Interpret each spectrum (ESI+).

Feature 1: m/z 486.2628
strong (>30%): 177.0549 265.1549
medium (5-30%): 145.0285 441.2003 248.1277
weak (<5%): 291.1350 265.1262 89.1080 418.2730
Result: Unassigned. RT 5.6 min.

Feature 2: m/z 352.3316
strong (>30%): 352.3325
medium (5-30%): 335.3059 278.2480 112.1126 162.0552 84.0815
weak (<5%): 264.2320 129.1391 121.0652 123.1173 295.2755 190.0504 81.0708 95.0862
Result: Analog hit: FA 14:1 amide of spermidine | [M+H]+ | delta -2.0157 | -H2. (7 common, 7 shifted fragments) Formula C21H41N3O, [M+H]+. The link is tentative. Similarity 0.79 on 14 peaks. RT 6.6 min.
Annotated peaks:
  352.3325 C21H42N3O+ precursor
  335.3059 C21H39N2O+ (loss of NH3)
  295.2755 C18H35N2O+ (loss of C3H7N)
  278.2480 C18H32NO+ (loss of C3H10N2)
  264.2320 C17H30NO+ (loss of C4H12N2)
  129.1391 C7H17N2+
  123.1173 C9H15+
  112.1126 C7H14N+
  95.0862 C7H11+
  84.0815 C5H10N+
  81.0708 C6H9+

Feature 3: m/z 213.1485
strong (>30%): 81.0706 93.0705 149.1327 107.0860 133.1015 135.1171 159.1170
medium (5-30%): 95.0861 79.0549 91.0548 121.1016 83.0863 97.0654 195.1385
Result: The ion is C12H21O3+. RT 6.7 min.
Annotated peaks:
  195.1385 C12H19O2+ (loss of H2O)
  159.1170 C12H15+ (loss of 3 H2O)
  149.1327 C11H17+ (loss of CH2O2 + H2O)
  135.1171 C10H15+ (loss of C2H6O3)
  133.1015 C10H13+ (loss of C2H8O3)
  121.1016 C9H13+ (loss of C3H8O3)
  107.0860 C8H11+
  97.0654 C6H9O+
  95.0861 C7H11+
  93.0705 C7H9+
  91.0548 C7H7+
  83.0863 C6H11+
  81.0706 C6H9+
  79.0549 C6H7+

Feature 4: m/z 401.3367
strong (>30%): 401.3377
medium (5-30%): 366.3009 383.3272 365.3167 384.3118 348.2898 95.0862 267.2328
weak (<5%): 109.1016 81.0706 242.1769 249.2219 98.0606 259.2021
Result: Ion C22H45N2O4+, likely [M+H]+ of C22H44N2O4; structure open. RT 6.4 min.
Annotated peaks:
  401.3377 C22H45N2O4+ precursor
  384.3118 C22H42NO4+ (loss of NH3)
  383.3272 C22H43N2O3+ (loss of H2O)
  366.3009 C22H40NO3+ (loss of H2O + NH3)
  365.3167 C22H41N2O2+ (loss of 2 H2O)
  348.2898 C22H38NO2+ (loss of 2 H2O + NH3)
  267.2328 C17H31O2+
  259.2021 C13H27N2O3+
  242.1769 C13H24NO3+
  109.1016 C8H13+
  98.0606 C5H8NO+
  95.0862 C7H11+
  81.0706 C6H9+

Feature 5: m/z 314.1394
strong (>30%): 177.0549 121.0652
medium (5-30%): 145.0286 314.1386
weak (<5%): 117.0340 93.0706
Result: feruloyltyramine, C18H19NO4, [M+H]+, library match (level 2). SMILES COc1cc(C=CC(=O)NCCc2ccc(O)cc2)ccc1O Regioisomers cannot be ruled out by MS2. Compound class: Benzenoids > Phenols. RT 5.6 min.
Annotated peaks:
  314.1386 C18H20NO4+ precursor
  177.0549 C10H9O3+ feruloyl acylium
  145.0286 C9H5O2+
  121.0652 C8H9O+ from *CCc1ccc(O)cc1
  117.0340 C8H5O+
  93.0706 C7H9+

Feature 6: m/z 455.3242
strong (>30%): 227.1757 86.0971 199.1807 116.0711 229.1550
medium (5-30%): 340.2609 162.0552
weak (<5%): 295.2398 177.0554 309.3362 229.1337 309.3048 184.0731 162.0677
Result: Ion C23H43N4O5+, likely [M+H]+ of C23H42N4O5; structure open. Class: Polypeptides. RT 4.9 min.
Annotated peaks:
  340.2609 C18H34N3O3+
  229.1550 C11H21N2O3+
  227.1757 C12H23N2O2+
  199.1807 C11H23N2O+
  162.0552 C9H8NO2+
  116.0711 C5H10NO2+
  86.0971 C5H12N+

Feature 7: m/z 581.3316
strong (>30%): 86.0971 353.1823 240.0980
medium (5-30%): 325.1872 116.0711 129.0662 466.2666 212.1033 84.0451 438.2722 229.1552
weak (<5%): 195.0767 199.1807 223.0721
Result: Ion C27H45N6O8+, likely [M+H]+ of C27H44N6O8; structure open. Class: Polypeptides. RT 5.0 min.
Annotated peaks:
  466.2666 C22H36N5O6+
  438.2722 C21H36N5O5+
  353.1823 C16H25N4O5+
  240.0980 C10H14N3O4+
  229.1552 C11H21N2O3+
  212.1033 C9H14N3O3+
  129.0662 C5H9N2O2+
  116.0711 C5H10NO2+
  86.0971 C5H12N+
  84.0451 C4H6NO+

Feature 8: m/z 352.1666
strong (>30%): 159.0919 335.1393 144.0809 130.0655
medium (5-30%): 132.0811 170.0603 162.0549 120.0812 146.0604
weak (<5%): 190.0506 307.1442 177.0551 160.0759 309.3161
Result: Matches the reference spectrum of Trp-Phe. Formula C20H21N3O3, ion [M+H]+, structure NC(Cc1c[nH]c2ccccc12)C(=O)NC(Cc1ccccc1)C(=O)O. RT 4.8 min.
Annotated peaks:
  335.1393 C20H19N2O3+ (loss of NH3)
  307.1442 C19H19N2O2+ (loss of CH3NO)
  170.0603 C11H8NO+
  160.0759 C10H10NO+
  159.0919 C10H11N2+ tryptophan immonium
  146.0604 C9H8NO+
  144.0809 C10H10N+
  132.0811 C9H10N+ from *Cc1c[nH]c2ccccc12
  130.0655 C9H8N+ indolylmethyl (quinolinium)
  120.0812 C8H10N+ phenylalanine immonium

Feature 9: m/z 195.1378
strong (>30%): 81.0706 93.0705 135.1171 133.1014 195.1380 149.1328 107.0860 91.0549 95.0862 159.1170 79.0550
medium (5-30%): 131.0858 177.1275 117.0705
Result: The ion is C12H19O2+. RT 6.7 min.
Annotated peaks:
  195.1380 C12H19O2+ precursor
  177.1275 C12H17O+ (loss of H2O)
  159.1170 C12H15+ (loss of 2 H2O)
  149.1328 C11H17+ (loss of CH2O2)
  135.1171 C10H15+ (loss of C2H4O2)
  133.1014 C10H13+ (loss of C2H6O2)
  131.0858 C10H11+ (loss of C2H8O2)
  117.0705 C9H9+ (loss of C3H10O2)
  107.0860 C8H11+ (loss of C4H8O2)
  95.0862 C7H11+
  93.0705 C7H9+
  91.0549 C7H7+
  81.0706 C6H9+
  79.0550 C6H7+

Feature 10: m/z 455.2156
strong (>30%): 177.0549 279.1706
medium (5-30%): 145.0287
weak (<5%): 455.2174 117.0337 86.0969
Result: Ion C25H31N2O6+, likely [M+H]+ of C25H30N2O6; structure open. Class: Cinnamic acids and derivatives. RT 6.0 min.
Chance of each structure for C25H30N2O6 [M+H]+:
  COc1cc(C=CC(=O)NCCCCCNC(=O)C=Cc2ccc(O)c(OC)c2)ccc1O (in silico) (21%)
  none of these (79%)
Annotated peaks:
  455.2174 C25H31N2O6+ precursor
  279.1706 C15H23N2O3+
  177.0549 C10H9O3+
  145.0287 C9H5O2+

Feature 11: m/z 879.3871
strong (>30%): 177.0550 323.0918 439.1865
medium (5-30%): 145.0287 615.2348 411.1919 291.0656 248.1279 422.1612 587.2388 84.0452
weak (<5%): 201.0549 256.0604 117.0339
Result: Unassigned. RT 6.3 min.

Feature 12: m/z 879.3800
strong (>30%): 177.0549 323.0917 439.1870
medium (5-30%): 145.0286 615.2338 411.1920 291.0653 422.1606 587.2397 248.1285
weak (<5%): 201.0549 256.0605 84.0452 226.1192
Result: Not annotated. RT 6.3 min.

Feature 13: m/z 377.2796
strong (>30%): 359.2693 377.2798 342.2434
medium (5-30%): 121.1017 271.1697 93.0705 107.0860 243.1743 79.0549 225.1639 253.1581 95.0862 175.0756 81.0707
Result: Ion C22H37N2O3+, likely [M+H]+ of C22H36N2O3; structure open. RT 6.6 min.
Annotated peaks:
  377.2798 C22H37N2O3+ precursor
  359.2693 C22H35N2O2+ (loss of H2O)
  342.2434 C22H32NO2+ (loss of H2O + NH3)
  243.1743 C17H23O+
  175.0756 C11H11O2+
  121.1017 C9H13+
  107.0860 C8H11+
  95.0862 C7H11+
  93.0705 C7H9+
  81.0707 C6H9+
  79.0549 C6H7+

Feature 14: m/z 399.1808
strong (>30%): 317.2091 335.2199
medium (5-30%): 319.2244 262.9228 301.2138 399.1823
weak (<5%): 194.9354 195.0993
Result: No annotation. RT 6.7 min.

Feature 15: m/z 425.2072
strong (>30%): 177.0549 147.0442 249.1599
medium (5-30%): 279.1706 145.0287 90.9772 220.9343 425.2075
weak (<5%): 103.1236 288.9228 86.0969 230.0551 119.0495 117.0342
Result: Ion C24H29N2O5+, likely [M+H]+ of C24H28N2O5; structure open. Class: Cinnamic acids and derivatives. RT 5.9 min.
Chance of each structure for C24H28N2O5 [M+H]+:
  COc1cc(C=CC(=O)NCCCCCNC(=O)C=Cc2ccc(O)cc2)ccc1O (in silico) (22%)
  none of these (78%)
Annotated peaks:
  425.2075 C24H29N2O5+ precursor
  279.1706 C15H23N2O3+
  249.1599 C14H21N2O2+
  177.0549 C10H9O3+
  147.0442 C9H7O2+
  145.0287 C9H5O2+

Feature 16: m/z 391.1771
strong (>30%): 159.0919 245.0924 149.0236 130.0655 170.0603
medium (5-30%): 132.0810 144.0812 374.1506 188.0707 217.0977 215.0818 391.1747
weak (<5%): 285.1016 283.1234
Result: Level 2: H-trp-trp-oh | C22H22N4O3 | [M+H]+ | NC(Cc1c[nH]c2ccccc12)C(=O)NC(Cc1c[nH]c2ccccc12)C(=O)O Isomers are not excluded. Belongs to Carboxylic acids and derivatives. RT 5.0 min.
Annotated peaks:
  391.1747 C22H23N4O3+ precursor
  374.1506 C22H20N3O3+ (loss of NH3)
  245.0924 C13H13N2O3+
  217.0977 C12H13N2O2+
  215.0818 C12H11N2O2+
  188.0707 C11H10NO2+ from *C(Cc1c[nH]c2ccccc12)C(=O)O
  170.0603 C11H8NO+
  159.0919 C10H11N2+ tryptophan immonium
  149.0236 C8H5O3+
  144.0812 C10H10N+
  132.0810 C9H10N+ from *Cc1c[nH]c2ccccc12
  130.0655 C9H8N+ indolylmethyl (quinolinium)

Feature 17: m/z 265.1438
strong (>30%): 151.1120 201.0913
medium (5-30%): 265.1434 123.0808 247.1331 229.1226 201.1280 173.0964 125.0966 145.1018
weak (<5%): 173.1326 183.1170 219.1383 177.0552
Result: The ion is C15H21O4+. RT 5.3 min.
Annotated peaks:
  265.1434 C15H21O4+ precursor
  247.1331 C15H19O3+ (loss of H2O)
  229.1226 C15H17O2+ (loss of 2 H2O)
  201.1280 C14H17O+ (loss of CH2O2 + H2O)
  201.0913 C13H13O2+ (loss of C2H8O2)
  183.1170 C14H15+ (loss of CH6O4)
  173.1326 C13H17+ (loss of C2H4O4)
  173.0964 C12H13O+ (loss of C3H8O3)
  151.1120 C10H15O+
  145.1018 C11H13+
  125.0966 C8H13O+
  123.0808 C8H11O+

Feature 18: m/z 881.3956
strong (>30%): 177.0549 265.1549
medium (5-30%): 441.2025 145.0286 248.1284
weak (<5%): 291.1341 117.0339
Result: The ion is C48H57N4O12+. Class: Cinnamic acids and derivatives. RT 5.7 min.
Chance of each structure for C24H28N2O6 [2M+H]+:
  Diferuloyl putrescine, COc1cc(C=CC(=O)NCCCCNC(=O)C=Cc2ccc(O)c(OC)c2)ccc1O (30%)
  none of these (70%)
Annotated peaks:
  441.2025 C24H29N2O6+
  291.1341 C15H19N2O4+
  265.1549 C14H21N2O3+
  248.1284 C14H18NO3+
  177.0549 C10H9O3+
  145.0286 C9H5O2+

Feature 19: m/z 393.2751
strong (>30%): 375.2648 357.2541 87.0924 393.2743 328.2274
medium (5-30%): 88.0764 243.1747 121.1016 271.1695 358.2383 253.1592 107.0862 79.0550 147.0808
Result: Formula only (level 4): C22H36N2O4, [M+H]+. RT 6.4 min.
Annotated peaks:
  393.2743 C22H37N2O4+ precursor
  375.2648 C22H35N2O3+ (loss of H2O)
  358.2383 C22H32NO3+ (loss of H2O + NH3)
  357.2541 C22H33N2O2+ (loss of 2 H2O)
  328.2274 C21H30NO2+ (loss of CH7NO2)
  243.1747 C17H23O+
  147.0808 C10H11O+
  121.1016 C9H13+
  107.0862 C8H11+
  88.0764 C4H10NO+
  87.0924 C4H11N2+
  79.0550 C6H7+

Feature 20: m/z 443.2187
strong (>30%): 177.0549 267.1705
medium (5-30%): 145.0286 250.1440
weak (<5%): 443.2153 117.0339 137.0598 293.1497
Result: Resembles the [M+H]+ spectrum of Diferuloyl putrescine (COc1cc(C=CC(=O)NCCCCNC(=O)C=Cc2ccc(O)c(OC)c2)ccc1O, m/z 441.2020); the precursor differs by +H2. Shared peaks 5, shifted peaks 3. Likely C24H30N2O6, observed as [M+H]+. Probably two more hydrogens (a reduced form); the site is not known. The formula is firmer than the structure. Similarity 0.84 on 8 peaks. RT 5.4 min.
Annotated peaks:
  443.2153 C24H31N2O6+ precursor
  267.1705 C14H23N2O3+
  250.1440 C14H20NO3+
  177.0549 C10H9O3+
  145.0286 C9H5O2+
  117.0339 C8H5O+

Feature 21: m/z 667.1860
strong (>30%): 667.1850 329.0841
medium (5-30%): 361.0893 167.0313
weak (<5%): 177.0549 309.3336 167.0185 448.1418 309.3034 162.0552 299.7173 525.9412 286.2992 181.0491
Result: Ion C28H36NaO17+, likely [M+Na]+ of C28H36O17; structure open. Class: Carboxylic acids and derivatives. RT 5.0 min.
Annotated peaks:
  667.1850 C28H36NaO17+ precursor
  361.0893 C16H18NaO8+
  329.0841 C12H18NaO9+
  177.0549 C10H9O3+
  167.0313 C6H8NaO4+
  167.0185 C4H7O7+

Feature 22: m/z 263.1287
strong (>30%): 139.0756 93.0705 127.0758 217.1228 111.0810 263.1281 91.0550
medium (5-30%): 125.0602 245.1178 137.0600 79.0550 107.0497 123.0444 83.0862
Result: The ion is C15H19O4+. RT 5.1 min.
Annotated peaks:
  263.1281 C15H19O4+ precursor
  245.1178 C15H17O3+ (loss of H2O)
  217.1228 C14H17O2+ (loss of CH2O2)
  139.0756 C8H11O2+
  137.0600 C8H9O2+
  127.0758 C7H11O2+
  125.0602 C7H9O2+
  123.0444 C7H7O2+
  111.0810 C7H11O+
  107.0497 C7H7O+
  93.0705 C7H9+
  91.0550 C7H7+
  83.0862 C6H11+
  79.0550 C6H7+

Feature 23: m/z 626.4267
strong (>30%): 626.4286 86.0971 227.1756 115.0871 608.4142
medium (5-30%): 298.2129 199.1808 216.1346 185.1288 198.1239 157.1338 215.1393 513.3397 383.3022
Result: Ion C30H56N7O7+, likely [M+H]+ of C30H55N7O7; structure open. RT 5.8 min.
Annotated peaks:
  626.4286 C30H56N7O7+ precursor
  608.4142 C30H54N7O6+ (loss of H2O)
  513.3397 C24H45N6O6+
  383.3022 C20H39N4O3+
  298.2129 C15H28N3O3+
  227.1756 C12H23N2O2+
  216.1346 C9H18N3O3+
  215.1393 C10H19N2O3+
  199.1808 C11H23N2O+
  198.1239 C9H16N3O2+
  185.1288 C9H17N2O2+
  157.1338 C8H17N2O+
  115.0871 C5H11N2O+
  86.0971 C5H12N+

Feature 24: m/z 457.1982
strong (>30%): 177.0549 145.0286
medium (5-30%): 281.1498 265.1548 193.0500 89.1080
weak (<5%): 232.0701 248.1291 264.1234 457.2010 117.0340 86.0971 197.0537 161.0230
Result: Ion C24H29N2O7+, likely [M+H]+ of C24H28N2O7; structure open. Class: Cinnamic acids and derivatives. RT 5.3 min.
Annotated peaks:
  457.2010 C24H29N2O7+ precursor
  281.1498 C14H21N2O4+
  265.1548 C14H21N2O3+
  248.1291 C14H18NO3+
  193.0500 C10H9O4+
  177.0549 C10H9O3+
  145.0286 C9H5O2+
  89.1080 C4H13N2+

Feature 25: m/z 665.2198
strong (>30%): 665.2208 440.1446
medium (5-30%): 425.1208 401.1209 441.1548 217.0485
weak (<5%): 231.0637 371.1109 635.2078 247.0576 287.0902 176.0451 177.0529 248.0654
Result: Ion C33H38NaO13+, likely [M+Na]+ of C33H38O13; structure open. Class: Furanoid lignans. RT 6.5 min.
Chance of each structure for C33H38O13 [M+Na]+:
  HDPP-syringaresinol, COc1cc(C(=O)C(CO)Oc2c(OC)cc(C3OCC4C(c5cc(OC)c(O)c(OC)c5)OCC34)cc2OC)cc(OC)c1O (in silico) (23%)
  none of these (77%)
Annotated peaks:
  665.2208 C33H38NaO13+ precursor
  440.1446 C22H25NaO8+•
  425.1208 C21H22NaO8+
  401.1209 C19H22NaO8+
  371.1109 C18H20NaO7+
  231.0637 C11H12NaO4+
  217.0485 C10H10NaO4+

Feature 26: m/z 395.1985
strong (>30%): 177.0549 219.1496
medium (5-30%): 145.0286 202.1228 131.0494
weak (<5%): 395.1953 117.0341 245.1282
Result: Ion C23H27N2O4+, likely [M+H]+ of C23H26N2O4; structure open. Class: Cinnamic acids and derivatives. RT 6.6 min.
Chance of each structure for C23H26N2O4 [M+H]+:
  COc1cc(C=CC(=O)N(CCCCN)C(=O)C=Cc2ccccc2)ccc1O (in silico) (9%)
  COc1cc(C=CC(O)=NCCCCNC(=O)C=Cc2ccccc2)ccc1O (in silico) (5%)
  none of these (86%)
Annotated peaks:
  395.1953 C23H27N2O4+ precursor
  219.1496 C13H19N2O+
  202.1228 C13H16NO+
  177.0549 C10H9O3+
  145.0286 C9H5O2+
  131.0494 C9H7O+

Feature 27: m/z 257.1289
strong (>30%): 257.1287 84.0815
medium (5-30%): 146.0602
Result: The ion is C15H17N2O2+. RT 5.2 min.
Annotated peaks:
  257.1287 C15H17N2O2+ precursor
  146.0602 C9H8NO+
  84.0815 C5H10N+

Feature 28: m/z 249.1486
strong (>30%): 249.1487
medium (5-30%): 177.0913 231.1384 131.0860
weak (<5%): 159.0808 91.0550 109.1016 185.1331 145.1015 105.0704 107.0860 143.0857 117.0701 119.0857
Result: The ion is C15H21O3+. RT 4.7 min.
Annotated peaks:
  249.1487 C15H21O3+ precursor
  231.1384 C15H19O2+ (loss of H2O)
  185.1331 C14H17+ (loss of CH2O2 + H2O)
  177.0913 C11H13O2+ (loss of C4H8O)
  159.0808 C11H11O+ (loss of C4H10O2)
  145.1015 C11H13+
  143.0857 C11H11+
  131.0860 C10H11+
  119.0857 C9H11+
  117.0701 C9H9+
  109.1016 C8H13+
  107.0860 C8H11+
  105.0704 C8H9+
  91.0550 C7H7+

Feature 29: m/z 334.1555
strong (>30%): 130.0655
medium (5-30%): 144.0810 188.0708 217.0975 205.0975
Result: [M+H]+ of C20H19N3O2; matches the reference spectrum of O=C(O)C(Cc1c[nH]c2ccccc12)NCc1c[nH]c2ccccc12. RT 5.3 min.
Annotated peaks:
  217.0975 C12H13N2O2+
  205.0975 C11H13N2O2+
  188.0708 C11H10NO2+ from *C(Cc1c[nH]c2ccccc12)C(=O)O
  144.0810 C10H10N+
  130.0655 C9H8N+ indolylmethyl (quinolinium)

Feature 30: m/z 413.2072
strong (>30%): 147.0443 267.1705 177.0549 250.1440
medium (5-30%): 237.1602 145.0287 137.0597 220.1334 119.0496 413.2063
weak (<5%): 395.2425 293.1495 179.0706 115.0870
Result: Ion C23H29N2O5+, likely [M+H]+ of C23H28N2O5; structure open. Class: Cinnamic acids and derivatives. RT 5.3 min.
Chance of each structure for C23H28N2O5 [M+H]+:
  COc1cc(C=CC(=O)NCCCCNC(=O)CCc2ccc(O)cc2)ccc1O (in silico) (16%)
  none of these (84%)
Annotated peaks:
  413.2063 C23H29N2O5+ precursor
  293.1495 C15H21N2O4+
  267.1705 C14H23N2O3+
  250.1440 C14H20NO3+
  237.1602 C13H21N2O2+
  220.1334 C13H18NO2+
  177.0549 C10H9O3+
  147.0443 C9H7O2+
  145.0287 C9H5O2+
  137.0597 C8H9O2+
  119.0496 C8H7O+

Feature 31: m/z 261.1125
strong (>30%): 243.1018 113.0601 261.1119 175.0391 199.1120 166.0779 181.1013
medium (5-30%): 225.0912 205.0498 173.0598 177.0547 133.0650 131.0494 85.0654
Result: The ion is C15H17O4+. RT 5.3 min.
Annotated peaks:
  261.1119 C15H17O4+ precursor
  243.1018 C15H15O3+ (loss of H2O)
  225.0912 C15H13O2+ (loss of 2 H2O)
  205.0498 C11H9O4+ (loss of C4H8)
  199.1120 C14H15O+ (loss of CH2O3)
  181.1013 C14H13+ (loss of CH4O4)
  177.0547 C10H9O3+ (loss of C5H8O)
  175.0391 C10H7O3+ (loss of C5H10O)
  173.0598 C11H9O2+ (loss of C4H8O2)
  166.0779 C13H10+•
  133.0650 C9H9O+
  131.0494 C9H7O+
  113.0601 C6H9O2+
  85.0654 C5H9O+

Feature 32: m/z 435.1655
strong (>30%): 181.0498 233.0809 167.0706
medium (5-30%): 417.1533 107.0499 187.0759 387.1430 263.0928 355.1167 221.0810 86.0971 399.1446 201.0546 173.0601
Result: Ion C22H27O9+, likely [M+H]+ of C22H26O9; structure open. Class: Furanoid lignans. RT 5.2 min.
Chance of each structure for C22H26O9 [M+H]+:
  Ciwujiatone, COc1cc(C(=O)C2COC(c3cc(OC)c(O)c(OC)c3)C2CO)cc(OC)c1O (45%)
  COc1cc(C2OCC3C2COC3(O)c2cc(OC)c(O)c(OC)c2)cc(OC)c1O (in silico) (3%)
  none of these (52%)
Annotated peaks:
  399.1446 C22H23O7+ (loss of 2 H2O)
  263.0928 C14H15O5+
  233.0809 C13H13O4+
  221.0810 C12H13O4+
  201.0546 C12H9O3+
  187.0759 C12H11O2+
  181.0498 C9H9O4+
  173.0601 C11H9O2+
  167.0706 C9H11O3+
  107.0499 C7H7O+

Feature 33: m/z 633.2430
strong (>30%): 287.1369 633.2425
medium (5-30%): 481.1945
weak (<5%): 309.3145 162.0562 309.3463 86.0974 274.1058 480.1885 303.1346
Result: Not annotated. RT 5.1 min.

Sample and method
Organism: Mus musculus
Acquired on: Q Exactive
Sample metadata: health: healthy; material: feces; method: C18 reverse phase, positive ESI, Q Exactive; extract: methanol-water (4:1)
Data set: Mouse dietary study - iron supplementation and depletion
